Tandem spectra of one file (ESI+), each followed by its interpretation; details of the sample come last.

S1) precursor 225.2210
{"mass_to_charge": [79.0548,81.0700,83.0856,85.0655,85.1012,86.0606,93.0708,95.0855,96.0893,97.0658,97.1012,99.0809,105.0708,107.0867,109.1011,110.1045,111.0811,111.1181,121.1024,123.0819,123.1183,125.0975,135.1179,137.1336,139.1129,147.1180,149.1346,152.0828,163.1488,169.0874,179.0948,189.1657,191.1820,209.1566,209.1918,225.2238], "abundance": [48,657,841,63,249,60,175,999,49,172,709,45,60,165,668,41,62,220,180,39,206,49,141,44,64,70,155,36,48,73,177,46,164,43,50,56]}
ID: The ion is C15H29O+. (p = 0.99). Observed at 6 s.
Fragment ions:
- m/z 79.0548 C6H7+ loss of C9H22O
- m/z 81.0700 C6H9+ loss of C9H20O
- m/z 83.0856 C6H11+ loss of C9H18O
- m/z 85.0655 C5H9O+ loss of C10H20
- m/z 85.1012 C6H13+ loss of C9H16O
- m/z 93.0708 C7H9+ loss of C8H20O
- m/z 95.0855 C7H11+ loss of C8H18O
- m/z 97.0658 C6H9O+ loss of C9H20
- m/z 97.1012 C7H13+ loss of C8H16O
- m/z 99.0809 C6H11O+ loss of C9H18
- m/z 107.0867 C8H11+ loss of C7H18O
- m/z 109.1011 C8H13+ loss of C7H16O
- m/z 111.0811 C7H11O+ loss of C8H18
- m/z 111.1181 C8H15+ loss of C7H14O
- m/z 121.1024 C9H13+ loss of C6H16O
- m/z 123.1183 C9H15+ loss of C6H14O
- m/z 125.0975 C8H13O+ loss of C7H16
- m/z 137.1336 C10H17+ loss of C5H12O
- m/z 139.1129 C9H15O+ loss of C6H14
- m/z 163.1488 C12H19+ loss of C3H10O
- m/z 209.1918 C14H25O+ loss of CH4
- m/z 225.2238 C15H29O+ (precursor)

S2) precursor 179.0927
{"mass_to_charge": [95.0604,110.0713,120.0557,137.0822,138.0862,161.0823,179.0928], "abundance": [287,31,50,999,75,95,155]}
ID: Likely formula C8H10N4O ([M+H]+, ion C8H11N4O+). (p = 0.91). Observed at 13 s.
Fragment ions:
- m/z 95.0604 C5H7N2+ loss of C3H4N2O
- m/z 120.0557 C6H6N3+ loss of C2H5NO
- m/z 137.0822 C6H9N4+ loss of C2H2O
- m/z 161.0823 C8H9N4+ loss of H2O
- m/z 179.0928 C8H11N4O+ (precursor)

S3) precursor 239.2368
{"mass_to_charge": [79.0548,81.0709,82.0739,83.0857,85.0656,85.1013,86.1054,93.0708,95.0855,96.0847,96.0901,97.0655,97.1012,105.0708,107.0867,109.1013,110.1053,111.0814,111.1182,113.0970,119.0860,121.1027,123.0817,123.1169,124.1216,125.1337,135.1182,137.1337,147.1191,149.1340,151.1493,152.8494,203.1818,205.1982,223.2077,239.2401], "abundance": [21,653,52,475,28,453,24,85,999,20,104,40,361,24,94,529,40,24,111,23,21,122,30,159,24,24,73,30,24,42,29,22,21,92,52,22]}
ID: The ion is C16H31O+. (p = 1.00). Observed at 9 s.
Fragment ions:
- m/z 81.0709 C6H9+ loss of C10H22O
- m/z 83.0857 C6H11+ loss of C10H20O
- m/z 85.1013 C6H13+ loss of C10H18O
- m/z 93.0708 C7H9+ loss of C9H22O
- m/z 95.0855 C7H11+ loss of C9H20O
- m/z 97.0655 C6H9O+ loss of C10H22
- m/z 97.1012 C7H13+ loss of C9H18O
- m/z 107.0867 C8H11+ loss of C8H20O
- m/z 109.1013 C8H13+ loss of C8H18O
- m/z 111.1182 C8H15+ loss of C8H16O
- m/z 123.1169 C9H15+ loss of C7H16O
- m/z 223.2077 C15H27O+ loss of CH4

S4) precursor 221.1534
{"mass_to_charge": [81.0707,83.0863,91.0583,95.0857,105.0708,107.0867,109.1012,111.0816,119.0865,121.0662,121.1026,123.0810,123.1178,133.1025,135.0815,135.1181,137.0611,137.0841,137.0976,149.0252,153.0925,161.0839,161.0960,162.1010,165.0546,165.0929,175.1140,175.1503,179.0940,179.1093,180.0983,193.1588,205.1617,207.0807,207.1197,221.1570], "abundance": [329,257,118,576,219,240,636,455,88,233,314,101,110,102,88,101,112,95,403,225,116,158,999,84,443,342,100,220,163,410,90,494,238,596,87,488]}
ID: The ion is C14H21O2+. (p = 0.96). Observed at 7 s.
Ranked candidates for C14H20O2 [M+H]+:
- 21% 3,5-Di-tert-butyl-o-benzoquinone, CC(C)(C)C1=CC(=O)C(=O)C(C(C)(C)C)=C1
- 79% other
Fragment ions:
- m/z 81.0707 C6H9+ loss of C8H12O2
- m/z 83.0863 C6H11+ loss of C8H10O2
- m/z 95.0857 C7H11+ loss of C7H10O2
- m/z 105.0708 C8H9+ loss of C6H12O2
- m/z 107.0867 C8H11+ loss of C6H10O2
- m/z 109.1012 C8H13+ loss of C6H8O2
- m/z 111.0816 C7H11O+ loss of C7H10O
- m/z 119.0865 C9H11+ loss of C5H10O2
- m/z 121.0662 C8H9O+ loss of C6H12O
- m/z 121.1026 C9H13+ loss of C5H8O2
- m/z 123.0810 C8H11O+ loss of C6H10O
- m/z 123.1178 C9H15+ loss of C5H6O2
- m/z 133.1025 C10H13+ loss of C4H8O2
- m/z 135.0815 C9H11O+ loss of C5H10O
- m/z 135.1181 C10H15+ loss of C4H6O2
- m/z 137.0611 C8H9O2+ loss of C6H12
- m/z 153.0925 C9H13O2+ loss of C5H8
- m/z 161.0960 C11H13O+ loss of C3H8O
- m/z 193.1588 C13H21O+ loss of CO

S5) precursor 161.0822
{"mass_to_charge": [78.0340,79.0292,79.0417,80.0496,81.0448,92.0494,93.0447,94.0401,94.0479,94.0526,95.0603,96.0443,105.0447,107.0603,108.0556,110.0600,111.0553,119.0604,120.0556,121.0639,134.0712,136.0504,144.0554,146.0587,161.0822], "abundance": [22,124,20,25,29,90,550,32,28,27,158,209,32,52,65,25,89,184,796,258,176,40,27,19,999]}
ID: The ion is C8H9N4+. (p = 1.00). Observed at 8 s.
Fragment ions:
- m/z 79.0292 C4H3N2+ loss of C4H6N2
- m/z 92.0494 C6H6N+ loss of C2H3N3
- m/z 93.0447 C5H5N2+ loss of C3H4N2
- m/z 95.0603 C5H7N2+ loss of C3H2N2
- m/z 105.0447 C6H5N2+ loss of C2H4N2
- m/z 107.0603 C6H7N2+ loss of C2H2N2
- m/z 108.0556 C5H6N3+ loss of C3H3N
- m/z 119.0604 C7H7N2+ loss of CH2N2
- m/z 120.0556 C6H6N3+ loss of C2H3N
- m/z 134.0712 C7H8N3+ loss of HCN
- m/z 161.0822 C8H9N4+ (precursor)

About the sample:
MS platform: Q Exactive
Preparation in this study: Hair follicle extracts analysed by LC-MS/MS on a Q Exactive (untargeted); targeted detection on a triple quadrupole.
Run details: run type: standard
Data set: hair follicles propimycin detection
